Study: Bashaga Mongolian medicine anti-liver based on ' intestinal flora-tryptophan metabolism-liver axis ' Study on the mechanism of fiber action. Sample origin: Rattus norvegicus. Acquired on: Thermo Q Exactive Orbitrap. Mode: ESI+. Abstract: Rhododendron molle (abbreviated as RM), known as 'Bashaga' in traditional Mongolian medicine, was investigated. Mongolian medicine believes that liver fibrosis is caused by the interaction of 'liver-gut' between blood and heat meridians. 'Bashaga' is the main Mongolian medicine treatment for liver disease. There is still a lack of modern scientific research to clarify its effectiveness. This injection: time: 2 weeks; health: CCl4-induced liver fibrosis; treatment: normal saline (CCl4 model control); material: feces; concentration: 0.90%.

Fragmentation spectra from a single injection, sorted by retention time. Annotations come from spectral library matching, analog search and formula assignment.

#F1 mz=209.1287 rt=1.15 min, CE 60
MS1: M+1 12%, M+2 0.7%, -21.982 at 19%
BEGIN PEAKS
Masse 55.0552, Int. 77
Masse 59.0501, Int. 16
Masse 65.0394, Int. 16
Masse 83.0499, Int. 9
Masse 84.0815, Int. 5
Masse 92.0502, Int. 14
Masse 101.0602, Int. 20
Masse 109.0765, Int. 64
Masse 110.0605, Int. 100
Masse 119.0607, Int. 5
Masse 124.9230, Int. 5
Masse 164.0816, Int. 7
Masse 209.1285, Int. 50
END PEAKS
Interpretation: The ion is C11H17N2O2+. Likely class: Pyridines and derivatives.
Annotated peaks: m/z 55.0552 C4H7+ | m/z 59.0501 C3H7O+ | m/z 65.0394 C5H5+ | m/z 83.0499 C5H7O+ | m/z 84.0815 C5H10N+ | m/z 92.0502 C6H6N+ | m/z 101.0602 C5H9O2+ | m/z 109.0765 C6H9N2+ | m/z 110.0605 C6H8NO+ | m/z 119.0607 C7H7N2+ | m/z 209.1285 C11H17N2O2+ precursor

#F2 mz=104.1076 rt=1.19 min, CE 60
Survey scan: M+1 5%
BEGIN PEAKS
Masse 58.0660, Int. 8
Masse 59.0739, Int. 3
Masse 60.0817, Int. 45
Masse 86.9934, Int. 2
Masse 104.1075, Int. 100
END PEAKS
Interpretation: C5H14NO, seen as [M]+; assigned to Choline, C[N+](C)(C)CCO. Likely class: Organonitrogen compounds.
Chance of each structure for C5H14NO [M]+: Choline, C[N+](C)(C)CCO: 93% | none of these: 7%
Annotated peaks: m/z 58.0660 C3H8N+ dimethyliminium | m/z 60.0817 C3H10N+ protonated trimethylamine | m/z 104.1075 C5H14NO+ precursor

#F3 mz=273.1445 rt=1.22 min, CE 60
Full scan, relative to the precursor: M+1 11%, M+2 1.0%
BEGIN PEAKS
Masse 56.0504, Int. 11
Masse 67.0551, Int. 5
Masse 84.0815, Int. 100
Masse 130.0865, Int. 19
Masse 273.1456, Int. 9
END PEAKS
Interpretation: The ion is C12H21N2O5+. Likely class: Carboxylic acids and derivatives.
Annotated peaks: m/z 56.0504 C3H6N+ | m/z 67.0551 C5H7+ | m/z 84.0815 C5H10N+ | m/z 130.0865 C6H12NO2+ | m/z 273.1456 C12H21N2O5+ precursor

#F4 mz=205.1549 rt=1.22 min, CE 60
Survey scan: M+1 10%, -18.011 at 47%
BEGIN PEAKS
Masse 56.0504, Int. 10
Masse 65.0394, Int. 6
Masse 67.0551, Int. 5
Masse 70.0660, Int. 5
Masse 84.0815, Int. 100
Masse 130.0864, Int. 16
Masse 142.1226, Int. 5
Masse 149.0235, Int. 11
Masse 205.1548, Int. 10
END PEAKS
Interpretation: Ion C9H21N2O3+, likely [M+H]+ of C9H20N2O3; structure open. Likely class: Carboxylic acids and derivatives.
Chance of each structure for C9H20N2O3 [M+H]+: CC(O)CNCCCCC(N)C(=O)O (in silico): 18% | 2-amino-6-(1-hydroxypropan-2-ylamino)hexanoic acid, CC(CO)NCCCCC(N)C(=O)O: 17% | 2-amino-6-(3-hydroxypropylamino)hexanoic acid, NC(CCCCNCCCO)C(=O)O: 3% | none of these: 62%
Annotated peaks: m/z 56.0504 C3H6N+ | m/z 65.0394 C5H5+ | m/z 67.0551 C5H7+ | m/z 70.0660 C4H8N+ | m/z 84.0815 C5H10N+ | m/z 130.0864 C6H12NO2+ | m/z 142.1226 C8H16NO+ | m/z 205.1548 C9H21N2O3+ precursor

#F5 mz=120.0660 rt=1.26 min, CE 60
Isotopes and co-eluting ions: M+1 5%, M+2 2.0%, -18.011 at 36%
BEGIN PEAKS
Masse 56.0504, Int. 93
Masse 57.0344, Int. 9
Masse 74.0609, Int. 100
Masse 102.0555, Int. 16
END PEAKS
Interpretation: Ion C4H10NO3+, likely [M+H]+ of C4H9NO3; structure open. Likely class: Carboxylic acids and derivatives.
Chance of each structure for C4H9NO3 [M+H]+: threonine, CC(O)C(N)C(=O)O: 16% | none of these: 84%
Annotated peaks: m/z 56.0504 C3H6N+ | m/z 57.0344 C3H5O+ | m/z 74.0609 C3H8NO+ | m/z 102.0555 C4H8NO2+

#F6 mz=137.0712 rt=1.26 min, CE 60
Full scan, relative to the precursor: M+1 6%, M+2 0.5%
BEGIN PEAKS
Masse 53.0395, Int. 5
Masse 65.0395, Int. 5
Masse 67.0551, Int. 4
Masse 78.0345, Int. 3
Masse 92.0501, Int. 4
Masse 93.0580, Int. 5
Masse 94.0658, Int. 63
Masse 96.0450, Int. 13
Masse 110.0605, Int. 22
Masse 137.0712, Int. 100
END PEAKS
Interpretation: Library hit: 1-Methylnicotinamide; C7H9N2O; [M]+; C[n+]1cccc(C(N)=O)c1. Belongs to Organoheterocyclic compounds / Pyridines and derivatives.
Annotated peaks: m/z 53.0395 C4H5+ | m/z 65.0395 C5H5+ | m/z 67.0551 C5H7+ | m/z 78.0345 C5H4N+ | m/z 92.0501 C6H6N+ | m/z 94.0658 C6H8N+ | m/z 96.0450 C5H6NO+ | m/z 110.0605 C6H8NO+ | m/z 137.0712 C7H9N2O+ precursor

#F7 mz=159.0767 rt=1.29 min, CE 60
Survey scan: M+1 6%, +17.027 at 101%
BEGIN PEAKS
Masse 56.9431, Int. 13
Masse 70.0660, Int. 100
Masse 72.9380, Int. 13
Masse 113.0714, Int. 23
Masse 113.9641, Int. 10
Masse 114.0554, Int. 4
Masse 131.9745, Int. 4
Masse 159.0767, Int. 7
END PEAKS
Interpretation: The ion is C6H11N2O3+. Likely class: Carboxylic acids and derivatives.
Annotated peaks: m/z 70.0660 C4H8N+ | m/z 113.0714 C5H9N2O+ | m/z 114.0554 C5H8NO2+ | m/z 159.0767 C6H11N2O3+ precursor

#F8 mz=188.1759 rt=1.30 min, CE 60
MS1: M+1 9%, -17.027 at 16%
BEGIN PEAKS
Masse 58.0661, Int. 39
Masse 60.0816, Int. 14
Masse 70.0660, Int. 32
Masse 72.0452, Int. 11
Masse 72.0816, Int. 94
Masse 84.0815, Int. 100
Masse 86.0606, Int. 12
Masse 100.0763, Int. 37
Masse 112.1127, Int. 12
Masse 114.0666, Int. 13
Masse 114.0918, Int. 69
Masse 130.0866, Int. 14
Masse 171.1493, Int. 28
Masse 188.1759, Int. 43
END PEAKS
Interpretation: Ion C9H22N3O+, likely [M+H]+ of C9H21N3O; structure open. Likely class: Carboximidic acids and derivatives.
Chance of each structure for C9H21N3O [M+H]+: N8-Acetylspermidine, CC(=O)NCCCCNCCCN: 13% | N1-Acetylspermidine, CC(=O)NCCCNCCCCN: 9% | none of these: 78%
Annotated peaks: m/z 58.0661 C3H8N+ | m/z 60.0816 C3H10N+ | m/z 70.0660 C4H8N+ | m/z 72.0452 C3H6NO+ | m/z 72.0816 C4H10N+ | m/z 84.0815 C5H10N+ | m/z 86.0606 C4H8NO+ | m/z 100.0763 C5H10NO+ | m/z 112.1127 C7H14N+ | m/z 114.0918 C6H12NO+ | m/z 171.1493 C9H19N2O+ | m/z 188.1759 C9H22N3O+ precursor

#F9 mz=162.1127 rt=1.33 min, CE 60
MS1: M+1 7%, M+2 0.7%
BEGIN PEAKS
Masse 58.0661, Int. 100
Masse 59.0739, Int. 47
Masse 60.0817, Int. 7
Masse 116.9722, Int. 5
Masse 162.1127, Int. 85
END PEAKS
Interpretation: The ion is C7H16NO3+.
Chance of each structure: C[N+](C)(C)CC(O)C(=O)CO as [M]+ (in silico): 16% | homoserine betaine, C[N+](C)(C)C(CCO)C(=O)[O-] as [M+H]+: 8% | (2-hydroxy-3-methoxy-3-oxopropyl)-trimethylazanium, COC(=O)C(O)C[N+](C)(C)C as [M]+: 6% | Carnitine, C[N+](C)(C)CC(O)CC(=O)O as [M]+: 5% | C[N+](C)(C)C(C=O)C(O)CO as [M]+ (in silico): 3% | none of these: 62%
Annotated peaks: m/z 58.0661 C3H8N+ | m/z 60.0817 C3H10N+ | m/z 162.1127 C7H16NO3+ precursor

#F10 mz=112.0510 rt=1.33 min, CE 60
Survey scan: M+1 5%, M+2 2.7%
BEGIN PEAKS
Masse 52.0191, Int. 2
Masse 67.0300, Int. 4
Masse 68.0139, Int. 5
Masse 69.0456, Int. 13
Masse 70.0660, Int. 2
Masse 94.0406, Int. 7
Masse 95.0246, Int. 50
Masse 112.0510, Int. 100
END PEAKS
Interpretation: C4H5N3O, seen as [M+H]+. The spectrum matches Cytosine, N=c1ccnc(O)[nH]1 (MSI level 2). Belongs to Diazines.
Annotated peaks: m/z 67.0300 C3H3N2+ | m/z 68.0139 C3H2NO+ | m/z 69.0456 C3H5N2+ | m/z 94.0406 C4H4N3+ | m/z 95.0246 C4H3N2O+ | m/z 112.0510 C4H6N3O+ precursor

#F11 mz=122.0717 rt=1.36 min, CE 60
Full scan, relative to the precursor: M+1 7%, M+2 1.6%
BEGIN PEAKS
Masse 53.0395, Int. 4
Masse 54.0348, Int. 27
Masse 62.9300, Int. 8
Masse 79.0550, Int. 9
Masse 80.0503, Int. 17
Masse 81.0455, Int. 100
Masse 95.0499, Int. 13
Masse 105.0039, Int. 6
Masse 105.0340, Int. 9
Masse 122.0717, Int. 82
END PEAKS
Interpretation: The ion is C6H8N3+.
Annotated peaks: m/z 53.0395 C4H5+ | m/z 54.0348 C3H4N+ | m/z 80.0503 C5H6N+ | m/z 81.0455 C4H5N2+ | m/z 122.0717 C6H8N3+ precursor

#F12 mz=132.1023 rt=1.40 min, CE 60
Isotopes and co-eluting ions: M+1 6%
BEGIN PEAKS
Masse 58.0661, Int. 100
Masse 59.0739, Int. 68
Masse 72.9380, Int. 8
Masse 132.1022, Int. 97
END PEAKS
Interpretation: The ion is C6H14NO2+.
Chance of each structure: Alanine betaine, CC(C(=O)[O-])[N+](C)(C)C as [M+H]+: 37% | Beta-alanine betaine, C[N+](C)(C)CCC(=O)[O-] as [M+H]+: 5% | (3-hydroxy-2-oxopropyl)-trimethylazanium, C[N+](C)(C)CC(=O)CO as [M]+: 5% | (1-hydroxy-2-oxopropyl)-trimethylazanium, CC(=O)C(O)[N+](C)(C)C as [M]+: 4% | none of these: 49%
Annotated peaks: m/z 58.0661 C3H8N+ | m/z 132.1022 C6H14NO2+ precursor

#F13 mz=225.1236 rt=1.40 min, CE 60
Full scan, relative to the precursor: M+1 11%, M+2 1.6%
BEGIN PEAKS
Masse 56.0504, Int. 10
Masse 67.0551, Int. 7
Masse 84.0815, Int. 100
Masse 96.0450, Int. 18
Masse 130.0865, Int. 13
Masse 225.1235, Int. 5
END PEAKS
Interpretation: The ion is C11H17N2O3+. Likely class: Carboxylic acids and derivatives.
Chance of each structure: 2-amino-6-(3-hydroxypyridin-1-ium-1-yl)hexanoic acid, NC(CCCC[n+]1cccc(O)c1)C(=O)O as [M]+: 22% | NC(CCCCn1ccc(=O)cc1)C(=O)O as [M+H]+ (in silico): 6% | none of these: 72%
Annotated peaks: m/z 56.0504 C3H6N+ | m/z 67.0551 C5H7+ | m/z 84.0815 C5H10N+ | m/z 96.0450 C5H6NO+ | m/z 130.0865 C6H12NO2+ | m/z 225.1235 C11H17N2O3+ precursor

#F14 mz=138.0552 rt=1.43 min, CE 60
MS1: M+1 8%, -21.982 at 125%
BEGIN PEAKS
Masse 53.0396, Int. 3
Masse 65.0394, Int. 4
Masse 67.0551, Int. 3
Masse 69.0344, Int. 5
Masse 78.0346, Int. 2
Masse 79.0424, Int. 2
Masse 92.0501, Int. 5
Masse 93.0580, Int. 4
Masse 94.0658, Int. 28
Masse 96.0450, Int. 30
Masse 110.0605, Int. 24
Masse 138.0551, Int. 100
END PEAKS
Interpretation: The ion is C7H8NO2+. Likely class: Pyridines and derivatives.
Annotated peaks: m/z 53.0396 C4H5+ | m/z 65.0394 C5H5+ | m/z 67.0551 C5H7+ | m/z 69.0344 C4H5O+ | m/z 78.0346 C5H4N+ | m/z 92.0501 C6H6N+ | m/z 93.0580 C6H7N+• | m/z 94.0658 C6H8N+ | m/z 96.0450 C5H6NO+ | m/z 110.0605 C6H8NO+ | m/z 138.0551 C7H8NO2+ precursor

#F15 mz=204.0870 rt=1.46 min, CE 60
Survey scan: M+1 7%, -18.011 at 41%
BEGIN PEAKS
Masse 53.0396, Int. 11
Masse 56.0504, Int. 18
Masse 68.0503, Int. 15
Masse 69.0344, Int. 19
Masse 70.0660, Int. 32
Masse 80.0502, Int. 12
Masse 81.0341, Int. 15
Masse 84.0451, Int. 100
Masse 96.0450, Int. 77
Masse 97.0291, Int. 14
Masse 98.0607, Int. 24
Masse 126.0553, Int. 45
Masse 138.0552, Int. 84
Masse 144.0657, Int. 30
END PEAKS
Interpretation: The ion is C8H14NO5+.
Annotated peaks: m/z 53.0396 C4H5+ | m/z 56.0504 C3H6N+ | m/z 68.0503 C4H6N+ | m/z 69.0344 C4H5O+ | m/z 70.0660 C4H8N+ | m/z 80.0502 C5H6N+ | m/z 81.0341 C5H5O+ | m/z 84.0451 C4H6NO+ | m/z 96.0450 C5H6NO+ | m/z 97.0291 C5H5O2+ | m/z 98.0607 C5H8NO+ | m/z 126.0553 C6H8NO2+ | m/z 138.0552 C7H8NO2+ | m/z 144.0657 C6H10NO3+

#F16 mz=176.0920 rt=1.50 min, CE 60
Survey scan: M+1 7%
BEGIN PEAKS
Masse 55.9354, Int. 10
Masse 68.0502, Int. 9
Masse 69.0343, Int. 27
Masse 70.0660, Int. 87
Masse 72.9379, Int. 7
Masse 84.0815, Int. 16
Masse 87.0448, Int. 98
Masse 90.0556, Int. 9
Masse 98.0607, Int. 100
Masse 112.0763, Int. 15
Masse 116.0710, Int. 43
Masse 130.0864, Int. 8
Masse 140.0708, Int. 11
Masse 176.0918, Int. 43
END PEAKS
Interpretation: Ion C7H14NO4+, likely [M+H]+ of C7H13NO4; structure open. Likely class: Carboxylic acids and derivatives.
Chance of each structure for C7H13NO4 [M+H]+: Spermidic acid, O=C(O)CCCNCCC(=O)O: 39% | none of these: 61%
Annotated peaks: m/z 68.0502 C4H6N+ | m/z 69.0343 C4H5O+ | m/z 70.0660 C4H8N+ | m/z 84.0815 C5H10N+ | m/z 87.0448 C4H7O2+ | m/z 90.0556 C3H8NO2+ | m/z 98.0607 C5H8NO+ | m/z 112.0763 C6H10NO+ | m/z 116.0710 C5H10NO2+ | m/z 130.0864 C6H12NO2+ | m/z 140.0708 C7H10NO2+ | m/z 176.0918 C7H14NO4+ precursor

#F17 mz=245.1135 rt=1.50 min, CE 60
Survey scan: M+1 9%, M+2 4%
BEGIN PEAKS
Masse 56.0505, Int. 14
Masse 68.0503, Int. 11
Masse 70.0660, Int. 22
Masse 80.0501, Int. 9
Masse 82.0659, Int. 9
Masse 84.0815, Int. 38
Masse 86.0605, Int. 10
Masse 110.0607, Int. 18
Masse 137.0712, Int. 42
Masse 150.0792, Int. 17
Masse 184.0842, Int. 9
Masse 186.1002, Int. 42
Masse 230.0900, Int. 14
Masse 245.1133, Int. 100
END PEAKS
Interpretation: C10H16N2O5, seen as [M+H]+; assigned to palythine, COC1C(=N)CC(O)(CO)CC1=NCC(=O)O. Likely class: Carboxylic acids and derivatives.
Chance of each structure for C10H16N2O5 [M+H]+: palythine, COC1C(=N)CC(O)(CO)CC1=NCC(=O)O: 91% | none of these: 9%
Annotated peaks: m/z 56.0505 C3H6N+ | m/z 68.0503 C4H6N+ | m/z 70.0660 C4H8N+ | m/z 80.0501 C5H6N+ | m/z 82.0659 C5H8N+ | m/z 84.0815 C5H10N+ | m/z 86.0605 C4H8NO+ | m/z 110.0607 C6H8NO+ | m/z 137.0712 C7H9N2O+ | m/z 150.0792 C8H10N2O+• | m/z 245.1133 C10H17N2O5+ precursor

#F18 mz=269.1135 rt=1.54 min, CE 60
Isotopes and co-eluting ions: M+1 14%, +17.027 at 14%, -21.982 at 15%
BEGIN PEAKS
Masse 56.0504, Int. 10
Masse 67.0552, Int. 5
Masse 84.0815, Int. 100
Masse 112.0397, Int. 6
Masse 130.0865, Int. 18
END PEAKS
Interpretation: Ion C12H17N2O5+, likely [M+H]+ of C12H16N2O5; structure open. Likely class: Carboxylic acids and derivatives.
Chance of each structure for C12H16N2O5 [M+H]+: NC(CCCCn1cc(C(=O)O)ccc1=O)C(=O)O: 25% | NC(CCCCn1c(C(=O)O)cccc1=O)C(=O)O (in silico): 3% | none of these: 72%
Annotated peaks: m/z 56.0504 C3H6N+ | m/z 67.0552 C5H7+ | m/z 84.0815 C5H10N+ | m/z 112.0397 C5H6NO2+ | m/z 130.0865 C6H12NO2+

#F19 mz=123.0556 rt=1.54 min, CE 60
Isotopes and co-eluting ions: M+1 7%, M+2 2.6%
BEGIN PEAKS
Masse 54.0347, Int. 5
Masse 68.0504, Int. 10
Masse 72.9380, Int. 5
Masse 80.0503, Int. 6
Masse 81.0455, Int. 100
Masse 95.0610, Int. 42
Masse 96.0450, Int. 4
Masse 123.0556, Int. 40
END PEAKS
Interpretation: The ion is C6H7N2O+. Likely class: Azoles.
Annotated peaks: m/z 54.0347 C3H4N+ | m/z 68.0504 C4H6N+ | m/z 80.0503 C5H6N+ | m/z 81.0455 C4H5N2+ | m/z 95.0610 C5H7N2+ | m/z 96.0450 C5H6NO+ | m/z 123.0556 C6H7N2O+ precursor

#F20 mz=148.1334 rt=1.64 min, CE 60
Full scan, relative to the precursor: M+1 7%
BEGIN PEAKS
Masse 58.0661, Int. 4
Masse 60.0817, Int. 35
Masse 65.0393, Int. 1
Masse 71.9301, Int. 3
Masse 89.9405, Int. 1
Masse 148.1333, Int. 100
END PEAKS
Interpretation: The ion is C7H18NO2+.
Chance of each structure for C7H18NO2 [M]+: 2,4-dihydroxybutyl(trimethyl)azanium, C[N+](C)(C)CC(O)CCO: 15% | 2-(2-hydroxyethoxy)ethyl-trimethylazanium, C[N+](C)(C)CCOCCO: 11% | CC(O)C(O)C[N+](C)(C)C (in silico): 9% | 1,3-dihydroxybutan-2-yl(trimethyl)azanium, CC(O)C(CO)[N+](C)(C)C: 5% | none of these: 60%
Annotated peaks: m/z 58.0661 C3H8N+ | m/z 60.0817 C3H10N+ | m/z 65.0393 C5H5+ | m/z 148.1333 C7H18NO2+ precursor

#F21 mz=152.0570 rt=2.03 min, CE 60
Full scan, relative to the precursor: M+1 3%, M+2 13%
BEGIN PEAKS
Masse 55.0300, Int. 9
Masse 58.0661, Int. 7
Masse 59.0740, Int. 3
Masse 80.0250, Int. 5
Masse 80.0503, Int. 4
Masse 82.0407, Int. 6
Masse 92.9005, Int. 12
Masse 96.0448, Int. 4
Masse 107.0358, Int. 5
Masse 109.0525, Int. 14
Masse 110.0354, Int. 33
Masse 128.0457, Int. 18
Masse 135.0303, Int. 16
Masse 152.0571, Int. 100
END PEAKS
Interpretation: The ion is C5H6N5O+. Likely class: Imidazopyrimidines.
Annotated peaks: m/z 55.0300 C2H3N2+ | m/z 80.0250 C3H2N3+ | m/z 82.0407 C3H4N3+ | m/z 107.0358 C4H3N4+ | m/z 110.0354 C4H4N3O+ | m/z 135.0303 C5H3N4O+ | m/z 152.0571 C5H6N5O+ precursor

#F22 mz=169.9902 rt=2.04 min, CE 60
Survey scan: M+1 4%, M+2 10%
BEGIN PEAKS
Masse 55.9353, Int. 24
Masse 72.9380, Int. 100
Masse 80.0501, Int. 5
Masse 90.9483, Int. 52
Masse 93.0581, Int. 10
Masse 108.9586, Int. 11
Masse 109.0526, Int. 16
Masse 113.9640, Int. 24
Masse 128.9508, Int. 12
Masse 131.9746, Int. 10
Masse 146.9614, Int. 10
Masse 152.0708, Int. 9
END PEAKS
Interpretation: Not annotated.

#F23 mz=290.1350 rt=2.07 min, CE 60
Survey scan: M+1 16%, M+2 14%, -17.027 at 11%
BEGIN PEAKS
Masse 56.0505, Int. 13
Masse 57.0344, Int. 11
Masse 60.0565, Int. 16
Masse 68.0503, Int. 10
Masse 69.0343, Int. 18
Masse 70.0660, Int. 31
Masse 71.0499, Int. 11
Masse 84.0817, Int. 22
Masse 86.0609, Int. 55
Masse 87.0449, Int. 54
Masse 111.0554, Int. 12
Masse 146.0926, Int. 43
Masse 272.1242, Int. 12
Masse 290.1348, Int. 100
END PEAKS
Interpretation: The ion is C11H20N3O6+.
Annotated peaks: m/z 56.0505 C3H6N+ | m/z 57.0344 C3H5O+ | m/z 68.0503 C4H6N+ | m/z 69.0343 C4H5O+ | m/z 70.0660 C4H8N+ | m/z 71.0499 C4H7O+ | m/z 84.0817 C5H10N+ | m/z 86.0609 C4H8NO+ | m/z 87.0449 C4H7O2+ | m/z 111.0554 C5H7N2O+ | m/z 146.0926 C5H12N3O2+ | m/z 290.1348 C11H20N3O6+ precursor

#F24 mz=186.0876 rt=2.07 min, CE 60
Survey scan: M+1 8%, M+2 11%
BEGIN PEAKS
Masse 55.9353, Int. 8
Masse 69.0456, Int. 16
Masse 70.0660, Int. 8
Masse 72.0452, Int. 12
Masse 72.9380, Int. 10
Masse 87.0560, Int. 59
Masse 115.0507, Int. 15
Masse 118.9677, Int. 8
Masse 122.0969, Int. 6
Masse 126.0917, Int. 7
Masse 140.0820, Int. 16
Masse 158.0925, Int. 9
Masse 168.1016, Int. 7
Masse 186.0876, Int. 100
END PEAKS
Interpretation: The ion is C7H12N3O3+.
Annotated peaks: m/z 69.0456 C3H5N2+ | m/z 70.0660 C4H8N+ | m/z 72.0452 C3H6NO+ | m/z 87.0560 C3H7N2O+ | m/z 115.0507 C4H7N2O2+ | m/z 140.0820 C6H10N3O+ | m/z 158.0925 C6H12N3O2+ | m/z 186.0876 C7H12N3O3+ precursor

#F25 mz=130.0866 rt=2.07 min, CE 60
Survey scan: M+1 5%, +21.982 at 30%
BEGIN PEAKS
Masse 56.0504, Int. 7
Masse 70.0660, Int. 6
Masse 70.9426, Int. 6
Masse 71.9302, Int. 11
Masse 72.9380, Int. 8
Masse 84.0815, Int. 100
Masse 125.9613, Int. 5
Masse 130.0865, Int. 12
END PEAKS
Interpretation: The ion is C6H12NO2+. Likely class: Carboxylic acids and derivatives. Possibly formed in the source.
Annotated peaks: m/z 56.0504 C3H6N+ | m/z 70.0660 C4H8N+ | m/z 84.0815 C5H10N+ | m/z 130.0865 C6H12NO2+ precursor

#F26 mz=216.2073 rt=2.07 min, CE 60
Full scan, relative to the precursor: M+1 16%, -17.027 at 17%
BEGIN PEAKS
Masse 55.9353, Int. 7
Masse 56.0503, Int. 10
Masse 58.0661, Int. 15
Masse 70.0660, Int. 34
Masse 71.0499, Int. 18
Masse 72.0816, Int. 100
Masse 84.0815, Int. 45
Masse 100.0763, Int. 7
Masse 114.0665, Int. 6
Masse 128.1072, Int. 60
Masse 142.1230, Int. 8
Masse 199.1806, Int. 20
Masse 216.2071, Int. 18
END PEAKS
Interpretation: Ion C11H26N3O+, likely [M+H]+ of C11H25N3O; structure open. Likely class: Carboximidic acids and derivatives.
Annotated peaks: m/z 56.0503 C3H6N+ | m/z 58.0661 C3H8N+ | m/z 70.0660 C4H8N+ | m/z 71.0499 C4H7O+ | m/z 72.0816 C4H10N+ | m/z 84.0815 C5H10N+ | m/z 100.0763 C5H10NO+ | m/z 128.1072 C7H14NO+ | m/z 142.1230 C8H16NO+ | m/z 199.1806 C11H23N2O+ | m/z 216.2071 C11H26N3O+ precursor

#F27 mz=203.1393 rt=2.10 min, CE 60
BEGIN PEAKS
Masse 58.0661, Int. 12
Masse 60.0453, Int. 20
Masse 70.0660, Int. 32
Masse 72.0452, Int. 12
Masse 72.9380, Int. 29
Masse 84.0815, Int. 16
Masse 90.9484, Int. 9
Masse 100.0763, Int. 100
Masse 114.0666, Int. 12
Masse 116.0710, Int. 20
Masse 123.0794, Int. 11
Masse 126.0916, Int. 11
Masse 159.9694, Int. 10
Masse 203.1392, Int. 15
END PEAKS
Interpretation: The ion is C9H19N2O3+.
Chance of each structure for C9H18N2O3 [M+H]+: 4-amino-2-(morpholin-4-ylmethyl)oxolan-3-ol, NC1COC(CN2CCOCC2)C1O: 23% | CC(=O)NCC1OCC(N(C)C)C1O: 3% | none of these: 74%
Annotated peaks: m/z 58.0661 C3H8N+ | m/z 60.0453 C2H6NO+ | m/z 70.0660 C4H8N+ | m/z 72.0452 C3H6NO+ | m/z 84.0815 C5H10N+ | m/z 100.0763 C5H10NO+ | m/z 116.0710 C5H10NO2+ | m/z 126.0916 C7H12NO+ | m/z 203.1392 C9H19N2O3+ precursor

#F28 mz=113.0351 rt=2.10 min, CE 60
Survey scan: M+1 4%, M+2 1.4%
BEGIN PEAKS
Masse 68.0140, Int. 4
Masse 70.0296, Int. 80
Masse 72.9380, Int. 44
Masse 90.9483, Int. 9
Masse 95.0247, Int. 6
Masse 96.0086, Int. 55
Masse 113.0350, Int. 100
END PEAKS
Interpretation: Level 2: Uracil | C4H4N2O2 | [M+H]+ | O=c1cc[nH]c(=O)[nH]1. Class: Diazines.
Annotated peaks: m/z 68.0140 C3H2NO+ | m/z 70.0296 C3H4NO+ | m/z 95.0247 C4H3N2O+ | m/z 96.0086 C4H2NO2+ | m/z 113.0350 C4H5N2O2+ precursor

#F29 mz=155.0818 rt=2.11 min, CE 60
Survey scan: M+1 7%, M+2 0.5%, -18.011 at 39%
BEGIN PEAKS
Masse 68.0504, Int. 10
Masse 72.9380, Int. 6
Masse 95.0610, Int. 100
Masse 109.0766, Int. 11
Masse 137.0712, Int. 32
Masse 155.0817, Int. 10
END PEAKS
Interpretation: Ion C7H11N2O2+, likely [M+H]+ of C7H10N2O2; structure open.
Chance of each structure for C7H10N2O2 [M+H]+: 3-(1-methylimidazol-4-yl)propanoic acid, Cn1cnc(CCC(=O)O)c1: 23% | none of these: 77%
Annotated peaks: m/z 68.0504 C4H6N+ | m/z 95.0610 C5H7N2+ | m/z 109.0766 C6H9N2+ | m/z 137.0712 C7H9N2O+ | m/z 155.0817 C7H11N2O2+ precursor

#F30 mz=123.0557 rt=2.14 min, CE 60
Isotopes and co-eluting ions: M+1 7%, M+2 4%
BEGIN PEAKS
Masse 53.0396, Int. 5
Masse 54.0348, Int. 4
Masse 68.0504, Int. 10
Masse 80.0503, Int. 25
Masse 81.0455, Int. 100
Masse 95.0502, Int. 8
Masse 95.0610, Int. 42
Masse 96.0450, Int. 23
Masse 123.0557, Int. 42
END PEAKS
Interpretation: The ion is C6H7N2O+.
Chance of each structure: imidazole propionate, O=C(O)CCc1c[nH]cn1 as [M+H-H2O]+: 30% | 2-Acetylpyrazine, CC(=O)c1cnccn1 as [M+H]+: 5% | none of these: 65%
Annotated peaks: m/z 53.0396 C4H5+ | m/z 54.0348 C3H4N+ | m/z 68.0504 C4H6N+ | m/z 80.0503 C5H6N+ | m/z 81.0455 C4H5N2+ | m/z 95.0610 C5H7N2+ | m/z 96.0450 C5H6NO+ | m/z 123.0557 C6H7N2O+ precursor

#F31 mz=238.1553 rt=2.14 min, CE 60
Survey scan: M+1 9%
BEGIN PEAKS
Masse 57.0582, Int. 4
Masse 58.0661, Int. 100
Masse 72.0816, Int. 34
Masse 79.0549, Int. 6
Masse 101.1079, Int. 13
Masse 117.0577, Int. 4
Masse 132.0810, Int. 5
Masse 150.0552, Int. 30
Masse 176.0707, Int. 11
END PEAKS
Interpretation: Ion C12H20N3O2+, likely [M+H]+ of C12H19N3O2; structure open. Likely class: Benzene and substituted derivatives.
Annotated peaks: m/z 58.0661 C3H8N+ | m/z 72.0816 C4H10N+ | m/z 79.0549 C6H7+ | m/z 101.1079 C5H13N2+ | m/z 132.0810 C9H10N+ | m/z 150.0552 C8H8NO2+

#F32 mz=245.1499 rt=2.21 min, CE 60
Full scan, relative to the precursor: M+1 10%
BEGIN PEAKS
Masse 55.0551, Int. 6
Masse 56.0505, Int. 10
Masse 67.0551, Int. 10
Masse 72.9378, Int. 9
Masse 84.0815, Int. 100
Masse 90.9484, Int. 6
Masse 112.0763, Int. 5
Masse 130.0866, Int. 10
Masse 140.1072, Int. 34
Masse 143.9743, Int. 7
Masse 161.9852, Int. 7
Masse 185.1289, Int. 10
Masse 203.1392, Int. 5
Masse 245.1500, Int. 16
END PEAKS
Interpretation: The ion is C11H21N2O4+. Likely class: Carboxylic acids and derivatives.
Annotated peaks: m/z 55.0551 C4H7+ | m/z 56.0505 C3H6N+ | m/z 67.0551 C5H7+ | m/z 84.0815 C5H10N+ | m/z 112.0763 C6H10NO+ | m/z 130.0866 C6H12NO2+ | m/z 140.1072 C8H14NO+ | m/z 185.1289 C9H17N2O2+ | m/z 203.1392 C9H19N2O3+ | m/z 245.1500 C11H21N2O4+ precursor

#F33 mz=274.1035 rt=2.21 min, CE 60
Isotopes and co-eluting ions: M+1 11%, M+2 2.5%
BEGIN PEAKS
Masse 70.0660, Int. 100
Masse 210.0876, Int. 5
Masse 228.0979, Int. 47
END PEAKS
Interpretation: The ion is C10H16N3O6+.
Annotated peaks: m/z 70.0660 C4H8N+ | m/z 210.0876 C9H12N3O3+
